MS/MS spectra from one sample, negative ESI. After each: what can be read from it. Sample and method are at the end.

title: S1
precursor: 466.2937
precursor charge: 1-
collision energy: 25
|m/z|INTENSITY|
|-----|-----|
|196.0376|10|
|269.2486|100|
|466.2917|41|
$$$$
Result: Level 3: LPE 17:0 | C22H46NO7P | [M-H]-. Eluted at 160 s.
Annotated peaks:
- 466.2917 = C22H45NO7P- (precursor)
- 269.2486 = C17H33O2-
- 196.0376 = C5H11NO5P-

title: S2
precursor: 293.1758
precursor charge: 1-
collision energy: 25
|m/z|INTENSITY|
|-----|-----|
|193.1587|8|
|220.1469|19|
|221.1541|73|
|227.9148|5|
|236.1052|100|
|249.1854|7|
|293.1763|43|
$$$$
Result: Ion formula C17H25O4-; adduct and structure open. Confidence 1.00. Eluted at 157 s.
Annotated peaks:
- 293.1763 = C17H25O4- (precursor)
- 249.1854 = C16H25O2- (CO2 lost)
- 236.1052 = C13H16O4-•
- 221.1541 = C14H21O2- (C3H4O2 lost)
- 220.1469 = C14H20O2-•
- 193.1587 = C13H21O-

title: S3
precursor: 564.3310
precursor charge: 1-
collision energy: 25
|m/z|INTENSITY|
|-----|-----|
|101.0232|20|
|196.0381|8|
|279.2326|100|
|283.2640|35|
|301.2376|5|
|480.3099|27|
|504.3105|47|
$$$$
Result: LPC 18:2, C26H50NO7P, [M+HCOO]-; lysophosphatidylcholine by its class-specific fragments. Eluted at 170 s.
Annotated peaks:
- 504.3105 = C25H47NO7P- (C2H4O2 lost)
- 480.3099 = C23H47NO7P- (C4H4O2 lost)
- 301.2376 = C17H33O4-
- 283.2640 = C18H35O2-
- 279.2326 = C18H31O2-
- 196.0381 = C5H11NO5P-

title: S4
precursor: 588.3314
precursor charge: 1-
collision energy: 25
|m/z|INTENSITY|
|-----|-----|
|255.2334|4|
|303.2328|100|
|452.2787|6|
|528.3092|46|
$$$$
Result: Lipid: LPC 20:4 (C28H50NO7P, [M+HCOO]-). Eluted at 150 s.
Annotated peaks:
- 528.3092 = C27H47NO7P- (C2H4O2 lost)
- 452.2787 = C21H43NO7P-
- 303.2328 = C20H31O2-
- 255.2334 = C16H31O2-

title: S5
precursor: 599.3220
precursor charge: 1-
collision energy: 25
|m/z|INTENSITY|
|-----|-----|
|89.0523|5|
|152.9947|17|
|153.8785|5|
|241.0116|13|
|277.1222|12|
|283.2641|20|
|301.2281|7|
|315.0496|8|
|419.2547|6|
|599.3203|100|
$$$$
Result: lysophosphatidylinositol; LPI 18:0; C27H53O12P; [M-H]-. The spectrum gives chain length, not branching or attachment site. Eluted at 160 s.
Annotated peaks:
- 599.3203 = C27H52O12P- (precursor)
- 283.2641 = C18H35O2-
- 241.0116 = C6H10O8P-

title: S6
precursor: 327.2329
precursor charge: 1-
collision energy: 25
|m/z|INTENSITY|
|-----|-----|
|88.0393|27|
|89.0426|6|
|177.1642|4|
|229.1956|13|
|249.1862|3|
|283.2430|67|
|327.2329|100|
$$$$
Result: Ion formula C22H31O2-; adduct and structure open. Class: Fatty Acyls. May be an in-source fragment. Confidence 1.00. Eluted at 164 s.
Annotated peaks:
- 327.2329 = C22H31O2- (precursor)
- 283.2430 = C21H31- (CO2 lost)
- 249.1862 = C16H25O2- (C6H6 lost)
- 229.1956 = C17H25- (C5H6O2 lost)
- 177.1642 = C13H21-

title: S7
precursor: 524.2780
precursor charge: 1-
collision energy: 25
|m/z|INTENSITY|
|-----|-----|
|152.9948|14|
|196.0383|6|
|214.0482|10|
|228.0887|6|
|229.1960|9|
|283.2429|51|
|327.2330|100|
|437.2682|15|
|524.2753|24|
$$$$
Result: Lipid: LPE 22:6 (C27H44NO7P, [M-H]-). Eluted at 164 s.
Annotated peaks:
- 524.2753 = C27H43NO7P- (precursor)
- 327.2330 = C22H31O2-
- 283.2429 = C21H31-
- 229.1960 = C17H25-
- 214.0482 = C5H13NO6P-
- 196.0383 = C5H11NO5P-
- 152.9948 = C3H6O5P-

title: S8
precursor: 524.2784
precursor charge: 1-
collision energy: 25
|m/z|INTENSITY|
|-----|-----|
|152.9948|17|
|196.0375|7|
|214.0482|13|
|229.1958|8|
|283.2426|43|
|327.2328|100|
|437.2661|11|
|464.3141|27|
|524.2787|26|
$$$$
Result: Fragments are those of a lysophosphatidylethanolamine. Mass fits LPE 22:6, C27H44NO7P, as [M-H]-. Double-bond position and branching are not determined. Eluted at 143 s.
Annotated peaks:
- 524.2787 = C27H43NO7P- (precursor)
- 327.2328 = C22H31O2-
- 283.2426 = C21H31-
- 229.1958 = C17H25-
- 214.0482 = C5H13NO6P-
- 196.0375 = C5H11NO5P-
- 152.9948 = C3H6O5P-

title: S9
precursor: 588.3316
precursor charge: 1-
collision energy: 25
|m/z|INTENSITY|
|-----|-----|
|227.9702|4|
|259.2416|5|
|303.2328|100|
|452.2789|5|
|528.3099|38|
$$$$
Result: Level 3: LPC 20:4 | C28H50NO7P | [M+HCOO]-. Eluted at 157 s.
Annotated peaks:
- 528.3099 = C27H47NO7P- (C2H4O2 lost)
- 303.2328 = C20H31O2-

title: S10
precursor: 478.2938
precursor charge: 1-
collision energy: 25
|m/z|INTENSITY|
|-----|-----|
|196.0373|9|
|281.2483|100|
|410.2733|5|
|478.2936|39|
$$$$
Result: lysophosphatidylethanolamine; LPE 18:1; C23H46NO7P; [M-H]-. Eluted at 147 s.
Annotated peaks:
- 478.2936 = C23H45NO7P- (precursor)
- 281.2483 = C18H33O2-
- 196.0373 = C5H11NO5P-

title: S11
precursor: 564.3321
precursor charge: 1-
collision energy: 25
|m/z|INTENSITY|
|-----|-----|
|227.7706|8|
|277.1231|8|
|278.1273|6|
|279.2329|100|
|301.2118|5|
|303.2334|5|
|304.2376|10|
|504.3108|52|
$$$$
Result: Lipid: LPC 18:2 (C26H50NO7P, [M+HCOO]-). Eluted at 161 s.
Annotated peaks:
- 279.2329 = C18H31O2-

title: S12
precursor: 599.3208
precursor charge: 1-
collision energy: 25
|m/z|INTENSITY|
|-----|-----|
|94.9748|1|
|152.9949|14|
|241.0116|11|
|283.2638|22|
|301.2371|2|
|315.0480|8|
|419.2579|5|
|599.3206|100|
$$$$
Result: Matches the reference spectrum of LPI 18:0: C27H53O12P, ion [M-H]-. (lysophosphatidylinositol). Eluted at 146 s.
Annotated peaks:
- 599.3206 = C27H52O12P- (precursor)
- 315.0480 = C9H16O10P-
- 283.2638 = C18H35O2-
- 241.0116 = C6H10O8P-
- 152.9949 = C3H6O5P-

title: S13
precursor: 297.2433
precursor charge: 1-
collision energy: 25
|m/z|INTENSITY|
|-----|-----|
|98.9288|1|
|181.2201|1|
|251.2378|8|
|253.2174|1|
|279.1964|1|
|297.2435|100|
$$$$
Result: Ion formula C18H33O3-; adduct and structure open. Class: Fatty Acyls. May be an in-source fragment. Confidence 0.97. Eluted at 169 s.
Annotated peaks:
- 297.2435 = C18H33O3- (precursor)
- 253.2174 = C16H29O2- (C2H4O lost)
- 251.2378 = C17H31O- (CH2O2 lost)

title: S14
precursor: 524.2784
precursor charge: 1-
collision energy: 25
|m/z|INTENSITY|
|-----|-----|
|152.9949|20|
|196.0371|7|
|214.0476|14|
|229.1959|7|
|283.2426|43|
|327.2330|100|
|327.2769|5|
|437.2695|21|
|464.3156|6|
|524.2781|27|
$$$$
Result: LPE 22:6, C27H44NO7P, [M-H]-; lysophosphatidylethanolamine by its class-specific fragments. Eluted at 150 s.
Annotated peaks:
- 524.2781 = C27H43NO7P- (precursor)
- 437.2695 = C24H40NO4P-•
- 327.2330 = C22H31O2-
- 283.2426 = C21H31-
- 229.1959 = C17H25-
- 214.0476 = C5H13NO6P-
- 196.0371 = C5H11NO5P-
- 152.9949 = C3H6O5P-

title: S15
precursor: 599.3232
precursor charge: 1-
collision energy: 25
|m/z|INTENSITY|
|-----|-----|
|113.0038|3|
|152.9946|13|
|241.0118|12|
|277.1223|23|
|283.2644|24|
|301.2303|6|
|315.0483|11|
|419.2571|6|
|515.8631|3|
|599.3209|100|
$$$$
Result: Ion formula C27H52O12P-; adduct and structure open. Class: Glycerophospholipids. Confidence 1.00. Eluted at 153 s.
Annotated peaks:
- 599.3209 = C27H52O12P- (precursor)
- 419.2571 = C21H40O6P-
- 315.0483 = C9H16O10P-
- 283.2644 = C18H35O2-
- 277.1223 = C19H17O2-
- 241.0118 = C6H10O8P-

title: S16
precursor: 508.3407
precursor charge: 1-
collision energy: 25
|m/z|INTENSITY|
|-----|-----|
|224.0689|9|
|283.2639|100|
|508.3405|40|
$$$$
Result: Likely formula C25H52NO7P ([M-H]-, ion C25H51NO7P-). Class: Glycerophospholipids. Confidence 0.99. Eluted at 158 s.
Candidates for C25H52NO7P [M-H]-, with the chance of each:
- CCCCCCCCCCCCCCCCCC(=O)OCC(O)COP(=O)(O)OCCN(C)C, p=0.47
- something else, p=0.53
Annotated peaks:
- 508.3405 = C25H51NO7P- (precursor)
- 283.2639 = C18H35O2-
- 224.0689 = C7H15NO5P-

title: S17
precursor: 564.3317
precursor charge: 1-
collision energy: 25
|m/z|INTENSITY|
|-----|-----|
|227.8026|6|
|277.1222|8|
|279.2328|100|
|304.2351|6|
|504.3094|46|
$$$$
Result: [M+HCOO]- of LPC 18:2, C26H50NO7P (rule-based lipid annotation). Eluted at 154 s.
Annotated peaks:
- 504.3094 = C25H47NO7P- (C2H4O2 lost)
- 279.2328 = C18H31O2-

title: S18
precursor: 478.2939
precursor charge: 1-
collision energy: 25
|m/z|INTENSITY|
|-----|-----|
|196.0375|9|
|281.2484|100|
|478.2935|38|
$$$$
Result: lysophosphatidylethanolamine; LPE 18:1; C23H46NO7P; [M-H]-. Eluted at 154 s.
Annotated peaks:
- 478.2935 = C23H45NO7P- (precursor)
- 281.2484 = C18H33O2-
- 196.0375 = C5H11NO5P-

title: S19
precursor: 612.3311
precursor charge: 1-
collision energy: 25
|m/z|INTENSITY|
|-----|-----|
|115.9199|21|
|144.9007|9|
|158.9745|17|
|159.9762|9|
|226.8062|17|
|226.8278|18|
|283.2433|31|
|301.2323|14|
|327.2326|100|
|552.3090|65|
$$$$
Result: Level 3: LPC 22:6 | C30H50NO7P | [M+HCOO]-. The chain is known only by its carbons and double bonds. Eluted at 154 s.
Annotated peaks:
- 552.3090 = C29H47NO7P- (C2H4O2 lost)
- 327.2326 = C22H31O2-
- 283.2433 = C21H31-

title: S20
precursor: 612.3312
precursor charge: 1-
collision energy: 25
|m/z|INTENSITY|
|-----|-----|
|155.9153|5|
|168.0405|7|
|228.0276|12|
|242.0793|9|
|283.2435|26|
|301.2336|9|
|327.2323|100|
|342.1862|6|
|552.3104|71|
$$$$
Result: Fragments are those of a lysophosphatidylcholine. Mass fits LPC 22:6, C30H50NO7P, as [M+HCOO]-. Eluted at 146 s.
Annotated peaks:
- 552.3104 = C29H47NO7P- (C2H4O2 lost)
- 327.2323 = C22H31O2-
- 283.2435 = C21H31-
- 242.0793 = C7H17NO6P-
- 228.0276 = C5H11NO7P-

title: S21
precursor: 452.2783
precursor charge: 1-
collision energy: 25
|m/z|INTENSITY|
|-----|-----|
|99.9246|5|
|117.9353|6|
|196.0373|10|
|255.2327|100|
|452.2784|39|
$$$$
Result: Lipid: LPE 16:0 (C21H44NO7P, [M-H]-). Eluted at 144 s.
Annotated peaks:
- 452.2784 = C21H43NO7P- (precursor)
- 255.2327 = C16H31O2-
- 196.0373 = C5H11NO5P-

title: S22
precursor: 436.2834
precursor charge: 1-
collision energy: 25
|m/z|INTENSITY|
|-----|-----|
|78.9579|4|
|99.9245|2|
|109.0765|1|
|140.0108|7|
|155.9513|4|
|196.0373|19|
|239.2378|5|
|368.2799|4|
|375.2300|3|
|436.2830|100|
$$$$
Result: Ion formula C21H43NO6P-; adduct and structure open. Class: Glycerophospholipids. Confidence 0.99. Eluted at 139 s.
Annotated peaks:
- 436.2830 = C21H43NO6P- (precursor)
- 375.2300 = C19H36O5P- (C2H7NO lost)
- 239.2378 = C16H31O-
- 196.0373 = C5H11NO5P-
- 140.0108 = C2H7NO4P-

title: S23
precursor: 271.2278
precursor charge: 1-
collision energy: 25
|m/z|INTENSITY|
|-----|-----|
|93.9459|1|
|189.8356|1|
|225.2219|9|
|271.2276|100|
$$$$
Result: Ion formula C16H31O3-; adduct and structure open. Class: Fatty Acyls. Confidence 1.00. Eluted at 160 s.
Annotated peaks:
- 271.2276 = C16H31O3- (precursor)
- 225.2219 = C15H29O- (CH2O2 lost)

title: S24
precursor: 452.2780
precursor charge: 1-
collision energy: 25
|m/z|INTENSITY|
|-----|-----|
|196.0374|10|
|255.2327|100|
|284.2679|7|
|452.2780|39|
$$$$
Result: LPE 16:0, C21H44NO7P, [M-H]-; lysophosphatidylethanolamine by its class-specific fragments. Eluted at 158 s.
Annotated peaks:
- 452.2780 = C21H43NO7P- (precursor)
- 255.2327 = C16H31O2-
- 196.0374 = C5H11NO5P-

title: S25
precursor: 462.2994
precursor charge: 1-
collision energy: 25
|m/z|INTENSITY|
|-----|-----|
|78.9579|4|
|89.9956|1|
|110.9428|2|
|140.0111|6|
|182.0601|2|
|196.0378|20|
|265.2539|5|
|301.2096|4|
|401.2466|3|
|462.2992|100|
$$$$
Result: Ion formula C23H45NO6P-; adduct and structure open. Class: Glycerophospholipids. Confidence 0.99. Eluted at 144 s.
Annotated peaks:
- 462.2992 = C23H45NO6P- (precursor)
- 401.2466 = C21H38O5P- (C2H7NO lost)
- 265.2539 = C18H33O-
- 196.0378 = C5H11NO5P-
- 182.0601 = C12H8NO-
- 140.0111 = C2H7NO4P-

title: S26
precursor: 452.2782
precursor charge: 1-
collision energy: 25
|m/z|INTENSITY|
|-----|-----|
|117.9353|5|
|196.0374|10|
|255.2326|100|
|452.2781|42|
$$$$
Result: Fragments are those of a lysophosphatidylethanolamine. Mass fits LPE 16:0, C21H44NO7P, as [M-H]-. Eluted at 151 s.
Annotated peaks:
- 452.2781 = C21H43NO7P- (precursor)
- 255.2326 = C16H31O2-
- 196.0374 = C5H11NO5P-

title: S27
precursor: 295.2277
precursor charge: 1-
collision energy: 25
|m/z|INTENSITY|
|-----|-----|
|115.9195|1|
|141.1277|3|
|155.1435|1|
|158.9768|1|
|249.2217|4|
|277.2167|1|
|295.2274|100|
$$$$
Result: Ion formula C18H31O3-; adduct and structure open. Class: Fatty Acyls. Confidence 0.99. Eluted at 141 s.
Annotated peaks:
- 295.2274 = C18H31O3- (precursor)
- 277.2167 = C18H29O2- (H2O lost)
- 249.2217 = C17H29O- (CH2O2 lost)
- 155.1435 = C10H19O-
- 141.1277 = C9H17O-

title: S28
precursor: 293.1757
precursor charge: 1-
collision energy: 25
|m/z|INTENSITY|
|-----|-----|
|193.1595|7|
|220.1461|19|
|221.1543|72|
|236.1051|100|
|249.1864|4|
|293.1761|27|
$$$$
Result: Ion formula C17H25O4-; adduct and structure open. Confidence 1.00. Eluted at 164 s.
Annotated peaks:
- 293.1761 = C17H25O4- (precursor)
- 249.1864 = C16H25O2- (CO2 lost)
- 236.1051 = C13H16O4-•
- 221.1543 = C14H21O2- (C3H4O2 lost)
- 220.1461 = C14H20O2-•
- 193.1595 = C13H21O-

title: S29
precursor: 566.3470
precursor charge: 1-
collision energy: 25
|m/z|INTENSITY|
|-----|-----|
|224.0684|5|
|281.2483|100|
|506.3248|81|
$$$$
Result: LPC 18:1, C26H52NO7P, [M+HCOO]-; lysophosphatidylcholine by its class-specific fragments. Eluted at 148 s.
Annotated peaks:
- 506.3248 = C25H49NO7P- (C2H4O2 lost)
- 281.2483 = C18H33O2-
- 224.0684 = C7H15NO5P-

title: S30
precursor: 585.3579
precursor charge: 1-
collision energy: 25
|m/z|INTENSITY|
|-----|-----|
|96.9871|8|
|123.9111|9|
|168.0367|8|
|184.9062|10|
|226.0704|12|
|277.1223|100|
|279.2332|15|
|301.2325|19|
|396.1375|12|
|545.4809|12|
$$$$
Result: Ion formula C30H53N2O7S-; adduct and structure open. This ion alone may not settle the call. Confidence 0.91. Eluted at 171 s.
Annotated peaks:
- 301.2325 = C16H33N2OS-
- 279.2332 = C18H31O2-
- 226.0704 = C14H12NS-
- 96.9871 = C3HN2S-

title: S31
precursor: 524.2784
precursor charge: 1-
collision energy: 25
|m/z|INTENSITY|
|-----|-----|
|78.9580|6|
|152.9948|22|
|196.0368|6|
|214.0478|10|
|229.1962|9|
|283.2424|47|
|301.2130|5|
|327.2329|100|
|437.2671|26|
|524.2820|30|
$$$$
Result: Level 3: LPE 22:6 | C27H44NO7P | [M-H]-. Double-bond position and branching are not determined. Eluted at 157 s.
Annotated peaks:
- 524.2820 = C27H43NO7P- (precursor)
- 327.2329 = C22H31O2-
- 283.2424 = C21H31-
- 229.1962 = C17H25-
- 214.0478 = C5H13NO6P-
- 152.9948 = C3H6O5P-
- 78.9580 = O3P-

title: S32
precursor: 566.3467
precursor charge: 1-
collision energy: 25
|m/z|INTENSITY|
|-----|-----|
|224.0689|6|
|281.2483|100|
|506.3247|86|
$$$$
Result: Likely formula C26H52NO7P ([M+HCOO]-, ion C27H53NO9P-). Class: Glycerophospholipids. Confidence 0.99. Eluted at 141 s.
Annotated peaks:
- 506.3247 = C25H49NO7P- (C2H4O2 lost)
- 281.2483 = C18H33O2-
- 224.0689 = C7H15NO5P-

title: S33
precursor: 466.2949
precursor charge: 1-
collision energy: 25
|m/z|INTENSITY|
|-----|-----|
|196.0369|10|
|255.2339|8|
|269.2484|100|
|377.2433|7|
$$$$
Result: Lipid: LPE 17:0 (C22H46NO7P, [M-H]-). Eluted at 138 s.
Annotated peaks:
- 269.2484 = C17H33O2-
- 196.0369 = C5H11NO5P-

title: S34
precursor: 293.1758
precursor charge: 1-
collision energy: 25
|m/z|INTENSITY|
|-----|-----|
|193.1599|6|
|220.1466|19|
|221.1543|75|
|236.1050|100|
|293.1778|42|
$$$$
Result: Ion formula C17H25O4-; adduct and structure open. Confidence 1.00. Eluted at 170 s.
Annotated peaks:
- 293.1778 = C17H25O4- (precursor)
- 236.1050 = C13H16O4-•
- 221.1543 = C14H21O2- (C3H4O2 lost)
- 220.1466 = C14H20O2-•
- 193.1599 = C13H21O-

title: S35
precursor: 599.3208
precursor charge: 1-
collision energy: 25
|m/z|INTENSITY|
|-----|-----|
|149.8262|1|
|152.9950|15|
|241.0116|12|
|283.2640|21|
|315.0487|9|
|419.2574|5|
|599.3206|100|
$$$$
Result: LPI 18:0, C27H53O12P, [M-H]-; lysophosphatidylinositol by its class-specific fragments. Eluted at 139 s.
Annotated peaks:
- 599.3206 = C27H52O12P- (precursor)
- 419.2574 = C21H40O6P-
- 315.0487 = C9H16O10P-
- 283.2640 = C18H35O2-
- 241.0116 = C6H10O8P-
- 152.9950 = C3H6O5P-

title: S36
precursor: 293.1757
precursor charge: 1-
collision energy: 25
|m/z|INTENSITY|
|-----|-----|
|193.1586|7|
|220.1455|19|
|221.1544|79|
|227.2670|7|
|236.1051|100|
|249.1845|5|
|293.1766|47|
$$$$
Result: Likely formula C17H26O4 ([M-H]-, ion C17H25O4-). Confidence 0.98. Eluted at 150 s.
Candidates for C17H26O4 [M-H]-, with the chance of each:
- CC(C)(C)C1=CC(O)(CCC(=O)O)C=C(C(C)(C)C)C1=O, p=0.37
- CCOC(=O)C1=CC(O)(C(C)(C)C)C(=O)C(C(C)(C)C)=C1, p=0.04
- (3,5-ditert-butyl-4-hydroxyphenyl) 3-hydroxypropanoate, CC(C)(C)c1cc(OC(=O)CCO)cc(C(C)(C)C)c1O, p=0.04
- something else, p=0.55
Annotated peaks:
- 293.1766 = C17H25O4- (precursor)
- 236.1051 = C13H16O4-•
- 221.1544 = C14H21O2- (C3H4O2 lost)
- 193.1586 = C13H21O-

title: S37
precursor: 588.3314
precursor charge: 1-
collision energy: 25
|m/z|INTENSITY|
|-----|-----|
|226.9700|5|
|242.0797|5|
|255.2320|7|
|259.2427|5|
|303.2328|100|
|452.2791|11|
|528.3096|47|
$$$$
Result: lysophosphatidylcholine; LPC 20:4; C28H50NO7P; [M+HCOO]-. Eluted at 143 s.
Annotated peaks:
- 528.3096 = C27H47NO7P- (C2H4O2 lost)
- 303.2328 = C20H31O2-
- 259.2427 = C19H31-
- 255.2320 = C16H31O2-
- 242.0797 = C7H17NO6P-

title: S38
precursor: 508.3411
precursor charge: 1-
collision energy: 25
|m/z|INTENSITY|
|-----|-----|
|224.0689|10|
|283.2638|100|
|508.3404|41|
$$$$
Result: Likely formula C25H52NO7P ([M-H]-, ion C25H51NO7P-). Class: Glycerophospholipids. Confidence 0.99. Eluted at 172 s.
Candidates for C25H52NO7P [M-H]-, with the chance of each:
- CCCCCCCCCCCCCCCCCC(=O)OCC(O)COP(=O)(O)OCCN(C)C, p=0.47
- something else, p=0.53
Annotated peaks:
- 508.3404 = C25H51NO7P- (precursor)
- 283.2638 = C18H35O2-
- 224.0689 = C7H15NO5P-

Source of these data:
Organism: Mus musculus
MS platform: Thermo Q Exactive Plus Orbitrap
Preparation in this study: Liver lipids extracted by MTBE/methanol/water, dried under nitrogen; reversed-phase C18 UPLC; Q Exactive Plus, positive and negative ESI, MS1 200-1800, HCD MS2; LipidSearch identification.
Sample metadata: treatment: 24 h fasting then N-acetylcysteine; time: 3 h NAC; material: liver; genotype: wild type; method: negative mode, reversed phase C18
Project: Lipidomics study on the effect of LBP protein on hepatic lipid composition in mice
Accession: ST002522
